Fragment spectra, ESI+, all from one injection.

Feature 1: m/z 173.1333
173.133	100	C13H17+ (precursor)
131.086	28	C10H11+
145.101	10	C11H13+
171.117	9
117.070	4	C9H9+
119.086	4	C9H11+
105.070	3	C8H9+
91.055	3	C7H7+
69.071	3	C5H9+
132.089	2
171.149	2
143.086	2	C11H11+
156.094	2
81.071	2	C6H9+
93.070	2	C7H9+
171.081	2
89.071	2
158.109	2
95.086	1	C7H11+
111.117	1
133.101	1	C10H13+
145.065	1
129.070	1	C10H9+
147.117	1	C11H15+
79.055	1	C6H7+
67.055	1	C5H7+
146.104	1
157.102	1
139.112	1
158.073	1
107.086	1
155.086	1
130.967	1
147.081	1
60.045	1
109.102	1
Interpretation: Ion formula C13H17+; adduct and structure open. RT = 567 s

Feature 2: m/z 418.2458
401.217	100	C20H33O8+
201.112	53	C10H17O4+
119.086	37	C9H11+
111.044	31	C6H7O2+
402.221	20
236.150	20	C10H22NO5+
121.101	19	C9H13+
129.055	19	C6H9O3+
107.086	18	C8H11+
109.102	17	C8H13+
145.101	17	C11H13+
387.180	16
95.086	16	C7H11+
109.065	16	C7H9O+
133.101	16	C10H13+
71.086	14	C5H11+
173.096	14	C12H13O+
135.081	13	C9H11O+
157.102	12	C12H13+
161.096	12	C11H13O+
171.117	12	C13H15+
93.071	11	C7H9+
385.201	11
165.091	11	C10H13O2+
120.089	11
137.096	11	C9H13O+
149.097	11	C10H13O+
399.217	11
385.165	11
131.086	11	C10H11+
183.102	11	C10H15O3+
159.117	11	C12H15+
211.112	11	C15H15O+
253.122	11
270.279	11
149.024	11	C8H5O3+
Interpretation: Best ion formula, uncertain: C20H36NO8+. RT = 567 s

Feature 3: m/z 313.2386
109.102	100	C8H13+
95.086	54	C7H11+
123.117	38	C9H15+
57.071	38	C4H9+
83.086	33	C6H11+
239.143	29
107.086	27	C8H11+
69.071	27	C5H9+
231.211	26	C17H27+
151.148	26	C11H19+
81.071	25	C6H9+
253.159	23
255.138	23
253.122	22
121.101	22	C9H13+
143.107	21	C8H15O2+
295.227	20	C18H31O3+
71.086	20	C5H11+
191.180	20	C14H23+
125.096	19	C8H13O+
135.117	19	C10H15+
149.133	18	C11H17+
171.102	17	C9H15O3+
137.132	17	C10H17+
115.076	17	C6H11O2+
225.128	16
295.170	16
119.086	16	C9H11+
239.106	16
183.117	16
266.183	16
265.180	16	C16H25O3+
133.101	16	C10H13+
111.117	16	C8H15+
93.071	15	C7H9+
85.102	15	C6H13+
Interpretation: Likely formula C18H32O4 ([M+H]+, ion C18H33O4+). RT = 569 s

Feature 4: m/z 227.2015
151.148	100	C11H19+
95.086	72	C7H11+
109.102	62	C8H13+
191.179	62	C14H23+
149.133	42	C11H17+
69.071	39	C5H9+
121.101	36	C9H13+
135.117	33
123.117	30	C9H15+
107.086	25	C8H11+
83.086	23	C6H11+
81.071	22	C6H9+
85.065	16	C5H9O+
227.201	16	C14H27O2+ (precursor)
97.102	13	C7H13+
57.034	11	C3H5O+
93.070	11	C7H9+
99.081	10	C6H11O+
111.117	9	C8H15+
55.055	8	C4H7+
139.112	8	C9H15O+
67.055	8	C5H7+
57.071	7	C4H9+
183.117	7
169.101	7
199.112	7
133.101	7
152.151	7
198.157	7
192.183	7
127.112	7	C8H15O+
73.066	7	C4H9O+
185.132	7
197.154	7	C12H21O2+
185.096	6
96.089	6
Interpretation: Likely formula C14H26O2 ([M+H]+, ion C14H27O2+). RT = 571 s

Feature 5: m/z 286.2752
286.274	100	C17H36NO2+ (precursor)
118.087	15	C5H12NO2+
221.154	9
58.066	8	C3H8N+
257.175	3
253.180	3
239.164	3
271.190	2
225.185	2
57.071	2	C4H9+
175.148	1
185.132	1
227.143	1
71.086	1	C5H11+
203.143	1
193.159	1
95.086	1	C7H11+
225.128	1
133.101	1	C10H13+
109.102	1	C8H13+
119.090	1
81.070	1	C6H9+
107.086	1	C8H11+
227.107	1
121.101	1
85.102	1
123.081	1
147.117	1
93.070	1
157.101	1
199.112	1
269.174	1
189.164	1
Interpretation: Ion formula C17H36NO2+; adduct and structure open. RT = 571 s

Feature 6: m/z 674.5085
59.050	100	C3H7O+
117.091	42	C6H13O2+
175.133	20	C9H19O3+
57.034	9	C3H5O+
233.175	8	C12H25O4+
115.076	6	C6H11O2+
99.081	3
60.053	3
291.217	3
109.102	2
95.050	2
81.070	2
89.060	2
176.137	2
97.065	2
270.279	2
121.102	2
145.101	2
161.096	2
121.065	2
163.076	2
123.081	2
119.086	2
107.086	1
133.086	1
159.081	1
101.097	1
165.091	1
95.086	1
173.096	1
93.070	1
175.076	1
69.071	1
137.096	1
118.095	1
133.101	1
Interpretation: Best structure, with high confidence: PPG (11), CC(O)COC(C)COC(C)COC(C)COC(C)COC(C)COC(C)COC(C)COC(C)COC(C)COC(C)CO (C33H68O12, [M+NH4]+). RT = 572 s.
Ranked candidates for C33H68O12 [M+NH4]+: PPG (11), CC(O)COC(C)COC(C)COC(C)COC(C)COC(C)COC(C)COC(C)COC(C)COC(C)COC(C)CO 0.92; other 0.08

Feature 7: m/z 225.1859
95.086	100	C7H11+
109.102	75	C8H13+
151.148	61	C11H19+
149.133	59	C11H17+
81.071	54	C6H9+
191.180	51
135.117	51	C10H15+
197.154	46	C12H21O2+
107.086	44	C8H11+
121.101	44	C9H13+
69.071	43	C5H9+
123.117	36	C9H15+
83.086	34	C6H11+
57.034	33	C3H5O+
93.070	31	C7H9+
85.065	30	C5H9O+
67.055	30	C5H7+
225.185	26	C14H25O2+ (precursor)
207.117	24
147.117	24	C11H15+
183.117	24
133.101	22
223.148	22
189.164	21	C14H21+
197.133	19
119.086	19	C9H11+
197.096	18
165.055	18
169.101	18
97.102	18	C7H13+
223.112	16
105.070	15	C8H9+
141.959	15
111.081	15	C7H11O+
55.055	14	C4H7+
57.071	12	C4H9+
Interpretation: Ion formula C14H25O2+; adduct and structure open. RT = 572 s

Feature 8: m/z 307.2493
89.060	100	C4H9O2+
71.086	46	C5H11+
133.086	39	C6H13O3+
57.071	31	C4H9+
195.123	24	C8H19O5+
289.180	20
121.101	17	C9H13+
275.164	16
307.247	16	C16H35O5+ (precursor)
95.086	16	C7H11+
247.133	14
69.071	13	C5H9+
107.086	12	C8H11+
187.112	12
277.180	12
145.101	12	C11H13+
119.086	12	C9H11+
93.070	12	C7H9+
159.117	12	C12H15+
147.117	12	C11H15+
123.081	12	C8H11O+
231.138	12
247.170	12
133.101	12	C10H13+
109.101	11	C8H13+
215.107	11
229.123	11
105.070	11	C8H9+
81.071	11	C6H9+
173.096	11
149.096	11	C10H13O+
173.133	10
275.128	10
163.112	10	C11H15O+
249.128	10
289.217	10
Interpretation: Likely formula C16H34O5 ([M+H]+, ion C16H35O5+). RT = 573 s.
Ranked candidates for C16H34O5 [M+H]+: CCCCCCCCOCCOCCOCCOCCO 0.13; other 0.87

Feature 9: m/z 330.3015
330.300	100	C19H40NO3+ (precursor)
87.045	45	C4H7O2+
270.279	43	C17H36NO+
271.283	8
88.076	5	C4H10NO+
244.264	4	C15H34NO+
283.191	3
102.092	3	C5H12NO+
279.195	3
83.050	2	C5H7O+
95.086	2	C7H11+
265.180	2
269.154	2
153.091	2	C9H13O2+
81.071	2
109.102	2
107.086	2
203.128	1
88.048	1
271.169	1
255.138	1
135.117	1
57.071	1
145.101	1
121.102	1
119.086	1
133.101	1
125.096	1
215.180	1
111.044	1
209.133	1
271.133	1
93.070	1
297.148	1
70.066	1
285.186	1
Interpretation: Ion formula C19H40NO3+; adduct and structure open. RT = 574 s.
Ranked candidates for C19H39NO3 [M+H]+: CCCCCCCCCCCCCN(CCO)CCOC(C)=O (in silico) 0.14; other 0.86

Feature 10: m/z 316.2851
106.087	100	C4H12NO2+
316.287	93	C18H38NO3+ (precursor)
88.076	50	C4H10NO+
57.071	32	C4H9+
71.086	27	C5H11+
256.264	22
85.102	16	C6H13+
70.066	10	C4H8N+
74.061	8	C3H8NO+
134.081	8
79.079	5
221.189	5
209.784	5
257.267	4
107.090	4
79.081	4
121.101	3
81.071	3	C6H9+
255.138	3
283.191	3
265.180	3
203.180	3
298.274	3	C18H36NO2+
257.117	3
314.342	3
107.086	2	C8H11+
Interpretation: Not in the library, but it fragments like Thr-C14:0 (CCCCCCCCCCCCCC(=O)NC(C(=O)O)C(C)O) offset by -13.9793 = +H2 -O. Formula C18H37NO3, [M+H]+. The link is tentative. RT = 575 s

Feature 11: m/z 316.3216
316.321	100	C19H42NO2+ (precursor)
106.087	21
88.076	12
57.071	6	C4H9+
256.264	5	C16H34NO+
71.086	5	C5H11+
85.102	3	C6H13+
70.066	2
134.081	2
74.061	1
79.079	1
298.274	1
79.081	1
257.267	1
221.190	1
107.090	1
116.071	1
Interpretation: Ion formula C19H42NO2+; adduct and structure open. RT = 576 s

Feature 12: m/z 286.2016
269.175	100	C15H25O4+
195.138	98	C12H19O2+
253.180	30
235.170	16
270.178	16
221.154	13	C14H21O2+
196.142	12
193.159	12	C13H21O+
284.331	9
109.102	8	C8H13+
237.149	8	C14H21O3+
135.081	7	C9H11O+
175.148	7	C13H19+
137.096	6	C9H13O+
225.185	6	C14H25O2+
139.076	5	C8H11O2+
149.133	5	C11H17+
284.295	5
95.086	5	C7H11+
186.222	5	C12H28N+
191.143	5	C13H19O+
151.149	5	C11H19+
254.183	4
119.086	4	C9H11+
225.128	4
107.086	4
57.071	4
227.143	4
95.050	3
81.071	3
135.117	3
227.107	3
239.165	3
123.081	3
133.101	3
236.173	3
Interpretation: Likely formula C15H24O4 ([M+NH4]+, ion C15H28NO4+). RT = 577 s

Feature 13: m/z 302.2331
253.180	100	C15H25O3+
284.295	34
235.169	33	C15H23O2+
106.087	29
88.076	26
225.185	16	C14H25O2+
254.183	12
300.327	10
70.066	9
243.138	9
57.071	9	C4H9+
102.092	7
267.196	7	C16H27O3+
241.123	7
285.298	7
145.101	6	C11H13+
71.086	6	C5H11+
95.086	6	C7H11+
121.101	6	C9H13+
81.071	6	C6H9+
109.101	5	C8H13+
133.101	5	C10H13+
236.173	5
93.070	5	C7H9+
107.086	5	C8H11+
241.159	5
135.117	5	C10H15+
201.128	5
115.039	5	C5H7O3+
173.133	5	C13H17+
227.143	5
183.117	5
95.050	5	C6H7O+
283.169	4
157.101	4	C12H13+
258.280	4
Interpretation: Ion formula C16H32NO4+; adduct and structure open. RT = 577 s

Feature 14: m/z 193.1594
193.159	100	C13H21O+ (precursor)
109.102	25	C8H13+
133.101	23	C10H13+
135.117	23	C10H15+
149.133	20	C11H17+
175.148	20	C13H19+
137.096	18	C9H13O+
107.086	18	C8H11+
121.102	17	C9H13+
95.086	16	C7H11+
191.143	15
147.117	15	C11H15+
119.086	15	C9H11+
135.081	13	C9H11O+
123.081	12	C8H11O+
57.071	12	C4H9+
167.143	12	C11H19O+
93.070	10	C7H9+
105.070	10	C8H9+
175.112	9
111.081	9	C7H11O+
81.071	9	C6H9+
191.180	8
123.117	8	C9H15+
83.086	8	C6H11+
139.076	8
133.065	7
151.112	7	C10H15O+
151.148	7	C11H19+
125.096	7	C8H13O+
109.065	6	C7H9O+
165.127	6	C11H17O+
67.055	6	C5H7+
151.075	5
149.096	5	C10H13O+
91.055	4	C7H7+
Interpretation: Ion formula C13H21O+; adduct and structure open. RT = 578 s

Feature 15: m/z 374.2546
275.164	100	C17H23O3+
307.190	41	C18H27O4+
341.175	26
95.086	25	C7H11+
119.086	24	C9H11+
107.086	23	C8H11+
109.102	21	C8H13+
145.101	21	C11H13+
133.101	21	C10H13+
313.180	20
81.071	20	C6H9+
121.102	20	C9H13+
293.175	19	C17H25O4+
357.206	18
93.070	17	C7H9+
315.158	17
159.117	17	C12H15+
171.117	16	C13H15+
109.065	16	C7H9O+
149.096	16	C10H13O+
343.154	16
123.081	16	C8H11O+
299.164	16
173.096	16	C12H13O+
255.138	16
239.143	16
187.112	16	C13H15O+
225.128	15
135.081	15	C9H11O+
343.191	15
269.154	14
161.096	14	C11H13O+
157.101	14	C12H13+
297.149	14
355.191	14
69.071	14	C5H9+
Interpretation: Likely formula C19H32O6 ([M+NH4]+, ion C19H36NO6+). RT = 578 s

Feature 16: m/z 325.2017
57.071	100	C4H9+
167.070	81	C9H11O3+
269.139	81	C14H21O5+
325.200	46	C18H29O5+ (precursor)
153.055	43	C8H9O3+
323.183	37
135.044	32	C8H7O2+
223.133	30	C13H19O3+
183.065	24	C9H11O4+
237.112	22	C13H17O4+
79.055	22	C6H7+
193.086	21	C11H13O3+
107.050	21	C7H7O+
279.196	20	C17H27O3+
275.164	20	C17H23O3+
165.091	19	C10H13O2+
293.175	16	C17H25O4+
239.128	16	C13H19O4+
195.138	14	C12H19O2+
179.107	14	C11H15O2+
139.076	13	C8H11O2+
109.102	12	C8H13+
225.112	12	C12H17O4+
121.102	11	C9H13+
270.142	11
163.112	11	C11H15O+
191.107	10	C12H15O2+
149.096	10	C10H13O+
119.086	10	C9H11+
173.096	9	C12H13O+
107.086	9	C8H11+
95.086	9	C7H11+
267.138	9
123.081	8	C8H11O+
209.117	8	C12H17O3+
133.101	8	C10H13+
Interpretation: Ion formula C18H29O5+; adduct and structure open. RT = 578 s

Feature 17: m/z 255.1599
167.143	100	C11H19O+
255.159	67	C14H23O4+ (precursor)
253.180	56
237.149	43	C14H21O3+
235.170	35
95.086	19	C7H11+
107.086	17	C8H11+
93.070	14	C7H9+
149.133	14	C11H17+
109.065	13	C7H9O+
236.173	12
81.071	11	C6H9+
97.065	10	C6H9O+
121.101	10	C9H13+
119.086	9	C9H11+
209.154	9	C13H21O2+
168.146	9
201.128	9	C14H17O+
125.060	9	C7H9O2+
221.154	9
83.050	9	C5H7O+
181.159	9	C12H21O+
133.101	8	C10H13+
109.102	8	C8H13+
113.060	8	C6H9O2+
57.034	8	C3H5O+
173.133	7	C13H17+
79.055	7	C6H7+
123.081	7	C8H11O+
95.050	7	C6H7O+
175.148	7	C13H19+
191.143	6	C13H19O+
69.071	6	C5H9+
83.086	6	C6H11+
71.050	6	C4H7O+
219.138	6	C14H19O2+
Interpretation: Likely formula C14H22O4 ([M+H]+, ion C14H23O4+). RT = 579 s

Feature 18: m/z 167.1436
167.143	100	C11H19O+ (precursor)
83.050	57	C5H7O+
97.065	28	C6H9O+
107.086	27	C8H11+
93.070	17	C7H9+
121.101	17	C9H13+
95.086	16	C7H11+
165.128	15
84.960	14
81.071	14	C6H9+
55.019	13	C3H3O+
109.065	12	C7H9O+
109.102	12	C8H13+
149.133	11	C11H17+
79.055	10	C6H7+
111.081	9	C7H11O+
149.096	8
142.967	8
67.055	8	C5H7+
125.060	7
123.081	7	C8H11O+
69.071	7	C5H9+
55.055	7	C4H7+
165.070	7
123.117	6	C9H15+
83.086	6	C6H11+
107.050	6
97.102	6	C7H13+
165.091	6
125.096	6	C8H13O+
139.076	5
105.070	4	C8H9+
121.065	4
95.050	4	C6H7O+
135.044	3
91.055	3	C7H7+
Interpretation: Ion formula C11H19O+; adduct and structure open. Possibly an in-source product of scan 17. RT = 580 s

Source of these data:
Listed for the study as a whole: Synechococcus, environmental samples
MS platform: Q Exactive HF-X
Study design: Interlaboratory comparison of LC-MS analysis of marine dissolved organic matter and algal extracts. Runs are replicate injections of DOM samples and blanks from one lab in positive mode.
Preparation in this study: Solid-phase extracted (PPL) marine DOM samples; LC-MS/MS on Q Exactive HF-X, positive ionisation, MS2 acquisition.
Method: positive mode, MS2, Q Exactive HF-X
Dataset: DOM Interlab-LCMS 2021 - lab 18
